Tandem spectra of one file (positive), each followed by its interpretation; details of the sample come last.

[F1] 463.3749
strong (>30%): 427.359 [C29H47O2+ (2 H2O lost)] 428.363 445.366 [C29H49O3+ (H2O lost)]
medium (5-30%): 161.130 177.101 187.109 193.124 [C12H17O2+] 205.157 221.230 329.255 333.238 347.266 381.350 [C28H45+ (CH6O4 lost)] 399.363 [C28H47O+ (CH2O2 + H2O lost)] 400.367 409.344 [C29H45O+ (3 H2O lost)] 428.315 446.374 460.339 461.336 461.370 463.369
Best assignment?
Tentative composition C29H51O4+. RT = 478 s

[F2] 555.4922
strong (>30%): 299.258 [C18H35O3+] 313.275 [C19H37O3+] 537.485 [C34H65O4+ (H2O lost)]
medium (5-30%): 95.088 285.240 [C17H33O3+] 286.241 300.265 314.278 538.490 553.413
weak (<5%): 109.102 118.088 123.110 227.087 241.209 287.245 314.216 315.271 327.291 341.271 539.485 552.483
What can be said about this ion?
Likely formula C34H66O5 ([M+H]+, ion C34H67O5+). RT = 528 s

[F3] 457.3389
strong (>30%): 457.341 [C24H51NaO4P+ precursor]
medium (5-30%): 120.966 233.091 [C8H19NaO4P+] 345.217 [C16H35NaO4P+]
weak (<5%): 234.096 251.101 346.221 347.221 363.221 386.245 455.308
Best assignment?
Putatively Tris(2-ethylhexyl)phosphate (C24H51O4P, [M+Na]+): CCCCC(CC)COP(=O)(OCC(CC)CCCC)OCC(CC)CCCC. RT = 525 s

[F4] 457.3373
strong (>30%): 457.341 [C24H51NaO4P+ precursor]
medium (5-30%): 120.968 233.091 [C8H19NaO4P+] 345.218 [C16H35NaO4P+]
weak (<5%): 76.038 136.072 177.087 189.170 192.095 196.069 234.097 235.096 235.824 241.181 275.117 295.149 342.174 346.222 407.308 412.923 454.422 455.320
Which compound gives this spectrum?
C24H51O4P, [M+Na]+: Tris(2-ethylhexyl)phosphate or an isomer (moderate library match). CCCCC(CC)COP(=O)(OCC(CC)CCCC)OCC(CC)CCCC. RT = 524 s

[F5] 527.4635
strong (>30%): 285.243 [C17H33O3+] 299.257 [C18H35O3+] 509.457 [C32H61O4+ (H2O lost)]
medium (5-30%): 286.245 300.262 510.461
weak (<5%): 95.082 102.896 109.088 123.119 181.124 211.203 229.215 244.237 271.224 287.242 313.276 392.307 507.350 509.339 511.452 525.385
What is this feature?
Tentative composition C32H63O5+. RT = 505 s

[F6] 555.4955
strong (>30%): 299.257 [C18H35O3+] 313.273 [C19H37O3+] 537.488 [C34H65O4+ (H2O lost)]
medium (5-30%): 285.243 [C17H33O3+] 300.260 314.278 327.291 [C20H39O3+] 538.491
weak (<5%): 95.087 [C7H11+] 109.101 110.102 123.119 225.223 257.250 286.250 299.191 301.260 315.280 328.299 537.344 539.495 553.397
Identity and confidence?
Likely formula C34H66O5 ([M+H]+, ion C34H67O5+). RT = 531 s

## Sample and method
Organism: Staphylococcus aureus
Instrument: maXis
Preparation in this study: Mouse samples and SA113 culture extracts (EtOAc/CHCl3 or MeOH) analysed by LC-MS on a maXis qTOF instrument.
Extract: methanol
Strain: SA113
Project: Staphylococcus aureus SA113 - Mice atopic dermatitis experiments
Accession: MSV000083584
